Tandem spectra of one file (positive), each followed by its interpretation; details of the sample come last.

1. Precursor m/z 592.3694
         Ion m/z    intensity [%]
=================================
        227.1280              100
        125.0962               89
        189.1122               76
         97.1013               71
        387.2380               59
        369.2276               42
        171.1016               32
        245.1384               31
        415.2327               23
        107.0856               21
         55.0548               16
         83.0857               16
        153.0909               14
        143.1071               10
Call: C29H54NO11+; most likely C29H50O11 as [M+NH4]+. No structure assigned. Retention 4.7 min.
Fragment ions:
  415.2327 C21H35O8+ (loss of C8H19NO3)
  387.2380 C20H35O7+
  369.2276 C20H33O6+
  245.1384 C12H21O5+
  227.1280 C12H19O4+
  189.1122 C9H17O4+
  171.1016 C9H15O3+
  153.0909 C9H13O2+
  143.1071 C8H15O2+
  125.0962 C8H13O+
  107.0856 C8H11+
  97.1013 C7H13+
  83.0857 C6H11+
  55.0548 C4H7+

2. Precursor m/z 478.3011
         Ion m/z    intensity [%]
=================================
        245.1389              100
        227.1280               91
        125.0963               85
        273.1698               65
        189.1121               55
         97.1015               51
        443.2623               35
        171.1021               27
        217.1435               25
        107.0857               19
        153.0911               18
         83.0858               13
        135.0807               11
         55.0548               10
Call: C23H44NO9+; most likely C23H40O9 as [M+NH4]+. No structure assigned. Likely class: Glycerolipids. Retention 4.7 min.
Fragment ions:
  273.1698 C14H25O5+
  245.1389 C12H21O5+
  227.1280 C12H19O4+
  217.1435 C11H21O4+
  189.1121 C9H17O4+
  171.1021 C9H15O3+
  153.0911 C9H13O2+
  135.0807 C9H11O+
  125.0963 C8H13O+
  107.0857 C8H11+
  97.1015 C7H13+
  83.0858 C6H11+
  55.0548 C4H7+
Candidates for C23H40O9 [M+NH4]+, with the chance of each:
  8% CCOC(=O)CCCCCCCC(=O)OCC(O)COC(=O)CCCCCCCC(=O)O (in silico)
  6% CCOC(=O)CCCCCCCC(=O)OCC(CO)OC(=O)CCCCCCCC(=O)O (in silico)
  3% CCOC(=O)CCCCCCCC(=O)OC(CO)COC(=O)CCCCCCCC(=O)O (in silico)
  83% none of these

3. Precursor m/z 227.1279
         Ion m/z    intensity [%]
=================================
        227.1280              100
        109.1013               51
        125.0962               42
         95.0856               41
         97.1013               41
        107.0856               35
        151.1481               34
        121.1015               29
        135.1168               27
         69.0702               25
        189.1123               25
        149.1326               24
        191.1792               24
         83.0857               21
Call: Ion formula C12H19O4+; adduct and structure open. Retention 4.7 min.
Fragment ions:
  227.1280 precursor
  189.1123 C9H17O4+ (loss of C3H2)
  149.1326 C11H17+ (loss of CH2O4)
  135.1168 C10H15+ (loss of C2H4O4)
  125.0962 C8H13O+ (loss of C4H6O3)
  121.1015 C9H13+ (loss of C3H6O4)
  109.1013 C8H13+ (loss of C4H6O4)
  107.0856 C8H11+ (loss of C4H8O4)
  97.1013 C7H13+ (loss of C5H6O4)
  95.0856 C7H11+ (loss of C5H8O4)
  83.0857 C6H11+ (loss of C6H8O4)
  69.0702 C5H9+ (loss of C7H10O4)

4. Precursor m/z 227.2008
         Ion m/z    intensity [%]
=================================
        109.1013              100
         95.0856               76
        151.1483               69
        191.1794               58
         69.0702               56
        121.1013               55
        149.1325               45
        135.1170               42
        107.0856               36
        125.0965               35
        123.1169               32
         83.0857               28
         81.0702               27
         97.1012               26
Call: Ion formula C14H27O2+; adduct and structure open. Retention 4.8 min.
Fragment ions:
  191.1794 C14H23+ (loss of 2 H2O)
  151.1483 C11H19+ (loss of C3H8O2)
  149.1325 C11H17+ (loss of C3H10O2)
  125.0965 C8H13O+ (loss of C6H14O)
  123.1169 C9H15+ (loss of C5H12O2)
  121.1013 C9H13+ (loss of C5H14O2)
  109.1013 C8H13+ (loss of C6H14O2)
  107.0856 C8H11+ (loss of C6H16O2)
  97.1012 C7H13+ (loss of C7H14O2)
  95.0856 C7H11+ (loss of C7H16O2)
  83.0857 C6H11+ (loss of C8H16O2)
  81.0702 C6H9+ (loss of C8H18O2)
  69.0702 C5H9+ (loss of C9H18O2)

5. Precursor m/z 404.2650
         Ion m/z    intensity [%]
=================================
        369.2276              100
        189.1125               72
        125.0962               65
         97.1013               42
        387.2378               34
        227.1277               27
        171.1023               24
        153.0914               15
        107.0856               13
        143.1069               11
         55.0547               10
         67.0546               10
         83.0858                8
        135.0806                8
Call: C20H38NO7+; most likely C20H34O7 as [M+NH4]+. No structure assigned. Retention 4.8 min.
Fragment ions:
  387.2378 C20H35O7+ (loss of NH3)
  369.2276 C20H33O6+ (loss of H2O + NH3)
  227.1277 C12H19O4+ (loss of C8H19NO3)
  189.1125 C9H17O4+
  171.1023 C9H15O3+
  153.0914 C9H13O2+
  143.1069 C8H15O2+
  135.0806 C9H11O+
  125.0962 C8H13O+
  107.0856 C8H11+
  97.1013 C7H13+
  83.0858 C6H11+
  67.0546 C5H7+
  55.0547 C4H7+

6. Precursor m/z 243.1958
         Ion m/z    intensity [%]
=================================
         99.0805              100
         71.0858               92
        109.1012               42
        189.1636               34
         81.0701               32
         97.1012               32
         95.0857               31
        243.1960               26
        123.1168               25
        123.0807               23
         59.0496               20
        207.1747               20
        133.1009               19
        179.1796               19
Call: Level 3: related to FA 18:2;O, with -C4H6 (-54.0470 Da). Likely C14H26O3, observed as [M+H]+. The link is tentative. Retention 4.8 min.
Fragment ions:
  243.1960 precursor
  207.1747 C14H23O+ (loss of 2 H2O)
  189.1636 C14H21+ (loss of 3 H2O)
  179.1796 C13H23+ (loss of CH2O2 + H2O)
  133.1009 C10H13+ (loss of C4H14O3)
  123.1168 C9H15+ (loss of C5H12O3)
  109.1012 C8H13+ (loss of C6H14O3)
  99.0805 C6H11O+ (loss of C8H16O2)
  97.1012 C7H13+ (loss of C7H14O3)
  95.0857 C7H11+ (loss of C7H16O3)
  81.0701 C6H9+ (loss of C8H18O3)
  71.0858 C5H11+ (loss of C9H16O3)

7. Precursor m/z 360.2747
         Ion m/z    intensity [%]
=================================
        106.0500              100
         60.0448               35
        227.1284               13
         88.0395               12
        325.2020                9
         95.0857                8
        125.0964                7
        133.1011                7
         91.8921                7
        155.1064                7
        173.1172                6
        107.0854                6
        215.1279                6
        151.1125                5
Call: C19H38NO5+; most likely C19H37NO5 as [M+H]+. No structure assigned. Likely class: Carboxylic acids and derivatives. Retention 4.9 min.
Fragment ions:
  215.1279 C11H19O4+ (loss of C8H19NO)
  173.1172 C9H17O3+ (loss of C10H21NO2)
  155.1064 C9H15O2+
  151.1125 C10H15O+
  133.1011 C10H13+
  125.0964 C8H13O+
  107.0854 C8H11+
  106.0500 C3H8NO3+
  95.0857 C7H11+
  88.0395 C3H6NO2+
  60.0448 C2H6NO+
Candidates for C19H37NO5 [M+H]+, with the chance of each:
  10% O=C(CCCCCCCCCCCCCCCO)NC(CO)C(=O)O (in silico)
  4% 3-hydroxyhexadecanoyl serine, CCCCCCCCCCCCCC(O)CC(=O)NC(CO)C(=O)O (in silico)
  86% none of these

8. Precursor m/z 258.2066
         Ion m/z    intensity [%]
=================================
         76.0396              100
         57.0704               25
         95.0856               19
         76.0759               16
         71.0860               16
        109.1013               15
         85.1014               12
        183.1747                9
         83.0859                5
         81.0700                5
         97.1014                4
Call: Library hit: N-Lauroylglycine; C14H27NO3; [M+H]+; CCCCCCCCCCCC(=O)NCC(=O)O. Chain isomers are possible. Retention 4.9 min.
Fragment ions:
  183.1747 C12H23O+ (loss of C2H5NO2)
  109.1013 C8H13+ (loss of C6H15NO3)
  95.0856 C7H11+ (loss of C7H17NO3)
  85.1014 C6H13+ (loss of C8H15NO3)
  83.0859 C6H11+ (loss of C8H17NO3)
  81.0700 C6H9+ (loss of C8H19NO3)
  76.0396 C2H6NO2+ (loss of C12H22O)
  71.0860 C5H11+ (loss of C9H17NO3)
  57.0704 C4H9+

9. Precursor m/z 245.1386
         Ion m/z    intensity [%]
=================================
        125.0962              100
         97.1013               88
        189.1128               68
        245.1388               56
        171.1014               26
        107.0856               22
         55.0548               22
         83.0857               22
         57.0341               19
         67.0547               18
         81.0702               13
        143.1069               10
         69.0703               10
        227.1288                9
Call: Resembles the [M+H]+ spectrum of Diethyl 2-methyl-3-oxosuccinate (CCOC(=O)C(=O)C(C)C(=O)OCC, m/z 203.0914); the precursor differs by +C3H6. Likely C12H20O5, observed as [M+H]+. The formula is firmer than the structure. Retention 4.9 min.
Fragment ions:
  245.1388 precursor
  189.1128 C9H17O4+ (loss of C3H4O)
  171.1014 C9H15O3+ (loss of C3H6O2)
  125.0962 C8H13O+ (loss of C4H8O4)
  107.0856 C8H11+ (loss of C4H10O5)
  97.1013 C7H13+ (loss of C5H8O5)
  83.0857 C6H11+ (loss of C6H10O5)
  81.0702 C6H9+ (loss of C6H12O5)
  69.0703 C5H9+ (loss of C7H12O5)
  67.0547 C5H7+ (loss of C7H14O5)
  57.0341 C3H5O+ (loss of C9H16O4)
  55.0548 C4H7+ (loss of C8H14O5)

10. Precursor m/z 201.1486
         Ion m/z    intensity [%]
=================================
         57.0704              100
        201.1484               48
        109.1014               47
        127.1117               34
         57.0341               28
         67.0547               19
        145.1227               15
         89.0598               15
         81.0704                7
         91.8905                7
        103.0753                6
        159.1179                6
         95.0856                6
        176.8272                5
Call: Ion formula C11H21O3+; adduct and structure open. Retention 4.9 min.
Fragment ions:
  201.1484 precursor
  145.1227 C8H17O2+ (loss of C3H4O)
  127.1117 C8H15O+ (loss of C3H6O2)
  109.1014 C8H13+ (loss of C3H8O3)
  103.0753 C5H11O2+ (loss of C6H10O)
  95.0856 C7H11+ (loss of C4H10O3)
  81.0704 C6H9+ (loss of C5H12O3)
  67.0547 C5H7+ (loss of C6H14O3)
  57.0704 C4H9+ (loss of C7H12O3)
  57.0341 C3H5O+ (loss of C8H16O2)

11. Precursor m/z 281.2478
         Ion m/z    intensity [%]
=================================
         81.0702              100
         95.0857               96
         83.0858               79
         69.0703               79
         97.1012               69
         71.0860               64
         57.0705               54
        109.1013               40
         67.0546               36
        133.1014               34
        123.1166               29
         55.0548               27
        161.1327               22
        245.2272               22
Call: Ion formula C18H33O2+; adduct and structure open. Likely class: Fatty Acyls. Retention 5.0 min.
Fragment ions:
  245.2272 C18H29+ (loss of 2 H2O)
  133.1014 C10H13+ (loss of C8H20O2)
  123.1166 C9H15+ (loss of C9H18O2)
  109.1013 C8H13+ (loss of C10H20O2)
  97.1012 C7H13+ (loss of C11H20O2)
  95.0857 C7H11+ (loss of C11H22O2)
  83.0858 C6H11+ (loss of C12H22O2)
  81.0702 C6H9+
  71.0860 C5H11+
  69.0703 C5H9+
  67.0546 C5H7+
  57.0705 C4H9+
  55.0548 C4H7+

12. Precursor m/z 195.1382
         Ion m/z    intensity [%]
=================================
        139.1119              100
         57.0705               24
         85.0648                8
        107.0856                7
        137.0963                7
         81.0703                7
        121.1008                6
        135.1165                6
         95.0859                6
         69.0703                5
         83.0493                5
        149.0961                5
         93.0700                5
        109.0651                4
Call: Ion formula C12H19O2+; adduct and structure open. Retention 5.2 min.
Fragment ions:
  149.0961 C10H13O+ (loss of C2H6O)
  139.1119 C9H15O+ (loss of C3H4O)
  137.0963 C9H13O+ (loss of C3H6O)
  135.1165 C10H15+ (loss of C2H4O2)
  121.1008 C9H13+ (loss of C3H6O2)
  109.0651 C7H9O+ (loss of C5H10O)
  107.0856 C8H11+ (loss of C4H8O2)
  95.0859 C7H11+ (loss of C5H8O2)
  93.0700 C7H9+ (loss of C5H10O2)
  85.0648 C5H9O+ (loss of C7H10O)
  83.0493 C5H7O+ (loss of C7H12O)
  81.0703 C6H9+ (loss of C6H10O2)
  69.0703 C5H9+ (loss of C7H10O2)
  57.0705 C4H9+ (loss of C8H10O2)

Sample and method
Source: Homo sapiens
Instrument: Q Exactive
Sample metadata: material: skin swab
Study: Pharm vs Control Skin study
Keywords: Skin, Metabolomics, Drugs
